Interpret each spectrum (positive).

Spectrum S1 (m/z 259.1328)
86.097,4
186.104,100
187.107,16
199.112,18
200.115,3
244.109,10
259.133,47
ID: Ion formula C16H19O3+; adduct and structure open. tR 157 s.
Fragment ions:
186.104: C13H14O+•
199.112: C14H15O+
259.133: C16H19O3+ (precursor)

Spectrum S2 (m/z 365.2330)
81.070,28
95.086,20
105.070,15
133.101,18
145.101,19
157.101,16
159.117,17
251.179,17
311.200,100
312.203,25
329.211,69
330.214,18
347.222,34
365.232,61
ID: Ion C21H33O5+, likely [M+H]+ of C21H32O5; structure open. tR 160 s.
Fragment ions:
81.070: C6H9+
95.086: C7H11+
105.070: C8H9+
133.101: C10H13+
145.101: C11H13+
157.101: C12H13+
159.117: C12H15+
251.179: C19H23+
311.200: C21H27O2+
329.211: C21H29O3+
347.222: C21H31O4+
365.232: C21H33O5+ (precursor)
Ranked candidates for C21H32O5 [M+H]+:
3a,11b,21-Trihydroxy-20-oxo-5b-pregnan-18-al, CC12CCC(O)CC1CCC1C2C(O)CC2(C=O)C(C(=O)CO)CCC12 27%
Tetrahydrocortisone, CC12CCC(O)CC1CCC1C2C(=O)CC2(C)C1CCC2(O)C(=O)CO 16%
Tetrahydroaldosterone, CC12CCC(O)CC1CCC1C2C2CC3(C(O)O2)C(C(=O)CO)CCC13 5%
other 52%

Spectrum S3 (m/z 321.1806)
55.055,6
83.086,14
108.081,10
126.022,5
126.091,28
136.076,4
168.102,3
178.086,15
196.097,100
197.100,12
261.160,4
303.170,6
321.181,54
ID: Best ion formula, uncertain: C17H25N2O4+. tR 160 s.
Fragment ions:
55.055: C4H7+
83.086: C6H11+
108.081: C7H10N+
126.091: C7H12NO+
178.086: C10H12NO2+
196.097: C10H14NO3+
261.160: C15H21N2O2+
303.170: C17H23N2O3+
321.181: C17H25N2O4+ (precursor)

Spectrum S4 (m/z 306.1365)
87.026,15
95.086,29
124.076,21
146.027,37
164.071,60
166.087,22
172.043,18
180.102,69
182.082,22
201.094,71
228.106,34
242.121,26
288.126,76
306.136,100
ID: Ion C13H24NO5S+, likely [M+H]+ of C13H23NO5S; structure open. tR 162 s.
Fragment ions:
87.026: C4H7S+
95.086: C7H11+
124.076: C7H10NO+
146.027: C5H8NO2S+
164.071: C9H10NO2+
166.087: C9H12NO2+
172.043: C7H10NO2S+
180.102: C10H14NO2+
182.082: C9H12NO3+
201.094: C10H17O2S+
228.106: C11H18NO2S+
242.121: C12H20NO2S+
288.126: C13H22NO4S+
306.136: C13H24NO5S+ (precursor)

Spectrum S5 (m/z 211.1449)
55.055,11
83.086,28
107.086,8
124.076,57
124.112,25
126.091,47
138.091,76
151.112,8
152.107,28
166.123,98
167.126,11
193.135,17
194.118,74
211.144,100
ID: Ion formula C11H19N2O2+; adduct and structure open. tR 164 s.
Fragment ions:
55.055: C4H7+
83.086: C6H11+
107.086: C8H11+
124.076: C7H10NO+
124.112: C8H14N+
126.091: C7H12NO+
138.091: C8H12NO+
151.112: C10H15O+
152.107: C9H14NO+
166.123: C10H16NO+
193.135: C11H17N2O+
194.118: C11H16NO2+
211.144: C11H19N2O2+ (precursor)

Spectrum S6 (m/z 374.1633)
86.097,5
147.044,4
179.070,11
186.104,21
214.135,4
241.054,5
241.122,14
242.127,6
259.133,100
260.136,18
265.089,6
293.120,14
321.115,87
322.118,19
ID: Ion C17H28NO6S+, likely [M+NH4]+ of C17H24O6S; structure open. tR 167 s.
Fragment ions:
147.044: C9H7O2+
179.070: C10H11O3+
186.104: C13H14O+•
241.054: C11H13O4S+
241.122: C16H17O2+
259.133: C16H19O3+
265.089: C14H17O3S+
293.120: C16H21O3S+
321.115: C17H21O4S+

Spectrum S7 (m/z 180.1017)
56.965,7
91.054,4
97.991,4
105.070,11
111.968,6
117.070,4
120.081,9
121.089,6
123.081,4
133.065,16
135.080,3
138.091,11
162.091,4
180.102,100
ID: Ion formula C10H14NO2+; adduct and structure open. tR 167 s.
Fragment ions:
91.054: C7H7+
105.070: C8H9+
117.070: C9H9+
120.081: C8H10N+
121.089: C8H11N+•
123.081: C8H11O+
133.065: C9H9O+
135.080: C9H11O+
138.091: C8H12NO+
162.091: C10H12NO+
180.102: C10H14NO2+ (precursor)

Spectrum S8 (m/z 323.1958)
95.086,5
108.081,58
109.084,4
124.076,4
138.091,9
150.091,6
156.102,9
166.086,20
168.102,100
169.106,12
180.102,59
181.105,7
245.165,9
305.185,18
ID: Best ion formula, uncertain: C17H27N2O4+. tR 170 s.
Fragment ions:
95.086: C7H11+
108.081: C7H10N+
138.091: C8H12NO+
150.091: C9H12NO+
156.102: C8H14NO2+
166.086: C9H12NO2+
168.102: C9H14NO2+
180.102: C10H14NO2+
245.165: C15H21N2O+
305.185: C17H25N2O3+

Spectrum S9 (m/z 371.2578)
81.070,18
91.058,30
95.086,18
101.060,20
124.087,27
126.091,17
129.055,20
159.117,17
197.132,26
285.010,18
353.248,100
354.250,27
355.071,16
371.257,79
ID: Ion formula C24H35O3+; adduct and structure open. Class: Steroids and steroid derivatives. tR 171 s.
Fragment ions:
81.070: C6H9+
95.086: C7H11+
101.060: C5H9O2+
129.055: C6H9O3+
159.117: C12H15+
197.132: C15H17+
353.248: C24H33O2+
371.257: C24H35O3+ (precursor)

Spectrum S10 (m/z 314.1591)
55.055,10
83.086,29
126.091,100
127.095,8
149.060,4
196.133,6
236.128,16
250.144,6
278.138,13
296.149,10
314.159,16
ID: Ion formula C15H24NO6+; adduct and structure open. Class: Carboxylic acids and derivatives. tR 171 s.
Fragment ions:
55.055: C4H7+
83.086: C6H11+
126.091: C7H12NO+
196.133: C11H18NO2+
236.128: C13H18NO3+
250.144: C14H20NO3+
278.138: C15H20NO4+
296.149: C15H22NO5+
314.159: C15H24NO6+ (precursor)

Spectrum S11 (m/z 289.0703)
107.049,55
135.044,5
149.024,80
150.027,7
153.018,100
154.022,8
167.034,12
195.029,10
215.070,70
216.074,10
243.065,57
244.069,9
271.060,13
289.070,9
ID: [M+H]+ of Dihydrokaempferol (C15H12O6); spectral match. c12cc(O)cc(O)c1C(=O)C(O)C(c1ccc(O)cc1)O2. tR 172 s.
Fragment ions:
107.049: C7H7O+
135.044: C8H7O2+
149.024: C8H5O3+
153.018: C7H5O4+
167.034: C8H7O4+
195.029: C9H7O5+
215.070: C13H11O3+
243.065: C14H11O4+
271.060: C15H11O5+
289.070: C15H13O6+ (precursor)

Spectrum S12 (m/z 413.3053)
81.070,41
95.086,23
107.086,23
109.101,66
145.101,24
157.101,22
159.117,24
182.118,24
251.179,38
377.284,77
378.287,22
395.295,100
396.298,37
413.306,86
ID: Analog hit: 5beta-Bufol | CC(CCCC(C)(O)CO)C1CCC2C3C(O)CC4CC(O)CCC4(C)C3CC(O)C12C | [M+H-2H2O]+ | delta -4.0313 | -H4. 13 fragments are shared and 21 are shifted. Ion formula C27H41O3+. The scaffold is a hypothesis. tR 173 s.
Fragment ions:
95.086: C7H11+
107.086: C8H11+
109.101: C8H13+
145.101: C11H13+
157.101: C12H13+
159.117: C12H15+
251.179: C19H23+
377.284: C27H37O+
395.295: C27H39O2+
413.306: C27H41O3+ (precursor)

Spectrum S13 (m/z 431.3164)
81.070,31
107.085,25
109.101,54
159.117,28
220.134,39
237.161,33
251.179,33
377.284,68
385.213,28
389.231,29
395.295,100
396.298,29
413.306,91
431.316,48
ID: Ion formula C27H43O4+; adduct and structure open. tR 174 s.
Fragment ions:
81.070: C6H9+
107.085: C8H11+
109.101: C8H13+
159.117: C12H15+
377.284: C27H37O+
395.295: C27H39O2+
413.306: C27H41O3+
431.316: C27H43O4+ (precursor)

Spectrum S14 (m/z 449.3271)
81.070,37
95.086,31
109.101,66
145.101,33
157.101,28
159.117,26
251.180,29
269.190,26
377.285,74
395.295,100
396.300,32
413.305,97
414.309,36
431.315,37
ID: Ion formula C27H45O5+; adduct and structure open. Class: Steroids and steroid derivatives. tR 174 s.
Fragment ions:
81.070: C6H9+
95.086: C7H11+
109.101: C8H13+
145.101: C11H13+
157.101: C12H13+
159.117: C12H15+
377.285: C27H37O+
395.295: C27H39O2+
413.305: C27H41O3+
431.315: C27H43O4+

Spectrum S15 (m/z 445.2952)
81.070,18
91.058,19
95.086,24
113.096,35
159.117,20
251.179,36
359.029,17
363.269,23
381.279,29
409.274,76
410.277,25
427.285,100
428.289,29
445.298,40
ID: Ion formula C27H41O5+; adduct and structure open. tR 177 s.
Fragment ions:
81.070: C6H9+
95.086: C7H11+
113.096: C7H13O+
159.117: C12H15+
251.179: C19H23+
363.269: C26H35O+
381.279: C26H37O2+
409.274: C27H37O3+
427.285: C27H39O4+
445.298: C27H41O5+ (precursor)

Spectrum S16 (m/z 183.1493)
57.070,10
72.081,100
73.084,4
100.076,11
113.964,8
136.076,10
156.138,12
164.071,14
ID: Ion formula C10H19N2O+; adduct and structure open. tR 177 s.
Fragment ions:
57.070: C4H9+
72.081: C4H10N+
100.076: C5H10NO+
156.138: C9H18NO+

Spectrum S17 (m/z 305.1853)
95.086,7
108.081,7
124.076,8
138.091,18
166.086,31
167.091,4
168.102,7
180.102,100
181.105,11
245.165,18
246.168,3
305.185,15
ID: Ion formula C17H25N2O3+; adduct and structure open. tR 177 s.
Fragment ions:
95.086: C7H11+
108.081: C7H10N+
124.076: C7H10NO+
138.091: C8H12NO+
166.086: C9H12NO2+
168.102: C9H14NO2+
180.102: C10H14NO2+
245.165: C15H21N2O+
305.185: C17H25N2O3+ (precursor)

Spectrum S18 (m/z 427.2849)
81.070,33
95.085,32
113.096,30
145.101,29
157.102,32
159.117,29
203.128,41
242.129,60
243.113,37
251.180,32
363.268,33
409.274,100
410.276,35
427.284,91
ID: Formula only (level 4): ion C27H39O4+; adduct uncertain. Co-elutes with S15, which gives this ion as a fragment: possibly formed in the source. tR 179 s.
Fragment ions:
81.070: C6H9+
95.085: C7H11+
113.096: C7H13O+
145.101: C11H13+
157.102: C12H13+
159.117: C12H15+
203.128: C10H19O4+
242.129: C16H18O2+•
251.180: C19H23+
363.268: C26H35O+
409.274: C27H37O3+
427.284: C27H39O4+ (precursor)

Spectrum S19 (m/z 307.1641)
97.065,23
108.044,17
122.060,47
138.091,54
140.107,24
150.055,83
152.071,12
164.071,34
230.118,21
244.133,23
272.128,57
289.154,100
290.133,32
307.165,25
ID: Ion formula C16H23N2O4+; adduct and structure open. tR 179 s.
Fragment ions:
97.065: C6H9O+
108.044: C6H6NO+
122.060: C7H8NO+
138.091: C8H12NO+
140.107: C8H14NO+
150.055: C8H8NO2+
152.071: C8H10NO2+
164.071: C9H10NO2+
230.118: C14H16NO2+
244.133: C15H18NO2+
272.128: C16H18NO3+
289.154: C16H21N2O3+
307.165: C16H23N2O4+ (precursor)

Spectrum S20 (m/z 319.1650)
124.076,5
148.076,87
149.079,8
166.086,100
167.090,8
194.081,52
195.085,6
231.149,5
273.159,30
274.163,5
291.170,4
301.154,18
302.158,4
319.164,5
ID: Ion C17H23N2O4+, likely [M+H]+ of C17H22N2O4; structure open. tR 180 s.
Fragment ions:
124.076: C7H10NO+
148.076: C9H10NO+
166.086: C9H12NO2+
194.081: C10H12NO3+
231.149: C14H19N2O+
273.159: C16H21N2O2+
291.170: C16H23N2O3+
301.154: C17H21N2O3+
319.164: C17H23N2O4+ (precursor)

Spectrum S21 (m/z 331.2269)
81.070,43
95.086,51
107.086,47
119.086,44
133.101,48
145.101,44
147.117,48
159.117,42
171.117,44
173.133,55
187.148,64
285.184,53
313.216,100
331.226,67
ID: Ion formula C21H31O3+; adduct and structure open. tR 180 s.
Fragment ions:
81.070: C6H9+
95.086: C7H11+
107.086: C8H11+
119.086: C9H11+
133.101: C10H13+
145.101: C11H13+
147.117: C11H15+
159.117: C12H15+
171.117: C13H15+
173.133: C13H17+
187.148: C14H19+
285.184: C19H25O2+
313.216: C21H29O2+
331.226: C21H31O3+ (precursor)

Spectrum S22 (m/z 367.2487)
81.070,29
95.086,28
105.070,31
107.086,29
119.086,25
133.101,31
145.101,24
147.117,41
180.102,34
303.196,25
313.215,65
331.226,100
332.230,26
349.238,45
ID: Ion C21H35O5+, likely [M+H]+ of C21H34O5; structure open. Class: Steroids and steroid derivatives. tR 181 s.
Fragment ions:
81.070: C6H9+
95.086: C7H11+
105.070: C8H9+
107.086: C8H11+
119.086: C9H11+
133.101: C10H13+
145.101: C11H13+
147.117: C11H15+
303.196: C19H27O3+
313.215: C21H29O2+
331.226: C21H31O3+
349.238: C21H33O4+
Ranked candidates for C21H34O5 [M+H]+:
Cortolone, CC12CCC(O)CC1CCC1C2C(=O)CC2(C)C1CCC2(O)C(O)CO 36%
CC12CC(=O)C3C(CCC4C(O)C(O)CCC43C)C1CCC2C(O)CO (in silico) 3%
other 61%

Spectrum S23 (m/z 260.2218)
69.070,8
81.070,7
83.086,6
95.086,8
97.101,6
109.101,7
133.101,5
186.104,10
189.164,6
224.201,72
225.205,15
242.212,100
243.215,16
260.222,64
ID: Ion C14H30NO3+, likely [M+H]+ of C14H29NO3; structure open. Class: Fatty Acyls. tR 182 s.
Fragment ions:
69.070: C5H9+
81.070: C6H9+
83.086: C6H11+
95.086: C7H11+
97.101: C7H13+
109.101: C8H13+
133.101: C10H13+
189.164: C14H21+
224.201: C14H26NO+
242.212: C14H28NO2+
260.222: C14H30NO3+ (precursor)

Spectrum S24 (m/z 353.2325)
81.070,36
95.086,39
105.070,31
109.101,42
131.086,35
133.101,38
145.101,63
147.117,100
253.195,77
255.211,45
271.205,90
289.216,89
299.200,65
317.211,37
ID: Ion formula C20H33O5+; adduct and structure open. tR 184 s.
Fragment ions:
81.070: C6H9+
95.086: C7H11+
105.070: C8H9+
109.101: C8H13+
131.086: C10H11+
133.101: C10H13+
145.101: C11H13+
147.117: C11H15+
253.195: C19H25+
255.211: C19H27+
271.205: C19H27O+
289.216: C19H29O2+
299.200: C20H27O2+
317.211: C20H29O3+

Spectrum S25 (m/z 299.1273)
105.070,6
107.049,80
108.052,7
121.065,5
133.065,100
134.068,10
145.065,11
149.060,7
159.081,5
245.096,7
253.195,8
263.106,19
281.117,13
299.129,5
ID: C18H18O4, [M+H]+: Enterolactone or an isomer (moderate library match). O=C1OCC(Cc2cccc(O)c2)C1Cc1cccc(O)c1. (Furanoid lignans). tR 185 s.
Fragment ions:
105.070: C8H9+
107.049: C7H7O+
121.065: C8H9O+
133.065: C9H9O+
145.065: C10H9O+
149.060: C9H9O2+
159.081: C11H11O+
245.096: C18H13O+
263.106: C18H15O2+
281.117: C18H17O3+
299.129: C18H19O4+ (precursor)

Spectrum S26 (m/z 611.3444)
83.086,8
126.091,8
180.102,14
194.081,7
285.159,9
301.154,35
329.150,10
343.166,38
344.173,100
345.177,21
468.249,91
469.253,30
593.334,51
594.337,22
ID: Ion C33H47N4O7+, likely [M+H]+ of C33H46N4O7; structure open. Class: Tetrapyrroles and derivatives. tR 187 s.
Fragment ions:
83.086: C6H11+
126.091: C7H12NO+
180.102: C10H14NO2+
194.081: C10H12NO3+
285.159: C17H21N2O2+
301.154: C17H21N2O3+
329.150: C18H21N2O4+
343.166: C19H23N2O4+
468.249: C26H34N3O5+
593.334: C33H45N4O6+

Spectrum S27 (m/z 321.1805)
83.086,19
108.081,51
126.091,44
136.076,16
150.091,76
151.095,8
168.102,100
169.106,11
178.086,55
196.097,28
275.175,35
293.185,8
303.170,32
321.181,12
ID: Ion formula C17H25N2O4+; adduct and structure open. tR 187 s.
Fragment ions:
83.086: C6H11+
108.081: C7H10N+
126.091: C7H12NO+
136.076: C8H10NO+
150.091: C9H12NO+
168.102: C9H14NO2+
178.086: C10H12NO2+
196.097: C10H14NO3+
275.175: C16H23N2O2+
293.185: C16H25N2O3+
303.170: C17H23N2O3+
321.181: C17H25N2O4+ (precursor)

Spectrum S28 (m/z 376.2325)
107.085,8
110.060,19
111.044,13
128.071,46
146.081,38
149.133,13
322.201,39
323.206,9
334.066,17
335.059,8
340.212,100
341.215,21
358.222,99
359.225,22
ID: Ion C18H34NO7+, likely [M+H]+ of C18H33NO7; structure open. tR 187 s.
Fragment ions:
107.085: C8H11+
110.060: C6H8NO+
111.044: C6H7O2+
128.071: C6H10NO2+
146.081: C6H12NO3+
149.133: C11H17+
322.201: C18H28NO4+
340.212: C18H30NO5+
358.222: C18H32NO6+

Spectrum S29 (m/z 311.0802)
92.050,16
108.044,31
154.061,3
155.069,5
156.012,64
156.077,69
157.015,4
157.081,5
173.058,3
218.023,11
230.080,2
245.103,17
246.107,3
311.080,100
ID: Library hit: Sulfadimethoxine; C12H14N4O4S; [M+H]+; COc1cc(NS(=O)(=O)c2ccc(N)cc2)nc(OC)n1. Alternative with the same formula: Sulfadoxine (COc1ncnc(NS(=O)(=O)c2ccc(N)cc2)c1OC). (Benzenoids > Benzene and substituted derivatives). tR 187 s.
Fragment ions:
92.050: C6H6N+
108.044: C6H6NO+
154.061: C6H8N3O2+
156.012: C6H6NO2S+
156.077: C6H10N3O2+
218.023: C6H8N3O4S+
245.103: C12H13N4O2+
311.080: C12H15N4O4S+ (precursor)

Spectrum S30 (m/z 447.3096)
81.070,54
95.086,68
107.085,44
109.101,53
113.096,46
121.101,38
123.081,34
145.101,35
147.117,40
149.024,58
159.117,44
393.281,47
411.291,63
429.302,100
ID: Ion formula C27H43O5+; adduct and structure open. tR 190 s.
Fragment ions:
81.070: C6H9+
95.086: C7H11+
107.085: C8H11+
109.101: C8H13+
113.096: C7H13O+
121.101: C9H13+
123.081: C8H11O+
145.101: C11H13+
147.117: C11H15+
149.024: C8H5O3+
159.117: C12H15+
393.281: C27H37O2+
411.291: C27H39O3+
429.302: C27H41O4+

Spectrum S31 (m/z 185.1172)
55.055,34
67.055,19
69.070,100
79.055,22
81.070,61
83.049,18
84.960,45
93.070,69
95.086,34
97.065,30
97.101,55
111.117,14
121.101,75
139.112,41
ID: Ion formula C10H17O3+; adduct and structure open. tR 192 s.
Fragment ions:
55.055: C4H7+
67.055: C5H7+
69.070: C5H9+
79.055: C6H7+
81.070: C6H9+
83.049: C5H7O+
93.070: C7H9+
95.086: C7H11+
97.065: C6H9O+
97.101: C7H13+
111.117: C8H15+
121.101: C9H13+
139.112: C9H15O+

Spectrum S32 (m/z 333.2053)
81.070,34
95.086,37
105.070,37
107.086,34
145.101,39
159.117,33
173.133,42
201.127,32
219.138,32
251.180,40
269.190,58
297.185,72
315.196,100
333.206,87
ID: Ion formula C20H29O4+; adduct and structure open. tR 193 s.
Fragment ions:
81.070: C6H9+
95.086: C7H11+
105.070: C8H9+
107.086: C8H11+
145.101: C11H13+
159.117: C12H15+
173.133: C13H17+
201.127: C14H17O+
219.138: C14H19O2+
251.180: C19H23+
269.190: C19H25O+
297.185: C20H25O2+
315.196: C20H27O3+
333.206: C20H29O4+ (precursor)

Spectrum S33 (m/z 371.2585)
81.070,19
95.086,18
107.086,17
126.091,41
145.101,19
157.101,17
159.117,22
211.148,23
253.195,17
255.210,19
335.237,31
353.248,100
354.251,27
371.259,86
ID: Ion formula C24H35O3+; adduct and structure open. tR 194 s.
Fragment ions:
81.070: C6H9+
95.086: C7H11+
107.086: C8H11+
145.101: C11H13+
157.101: C12H13+
159.117: C12H15+
211.148: C16H19+
253.195: C19H25+
255.210: C19H27+
335.237: C24H31O+
353.248: C24H33O2+
371.259: C24H35O3+ (precursor)

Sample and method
Organism or sample type: Rattus norvegicus
Instrument: Q Exactive
Material: feces
Data set: ONR RatStudy
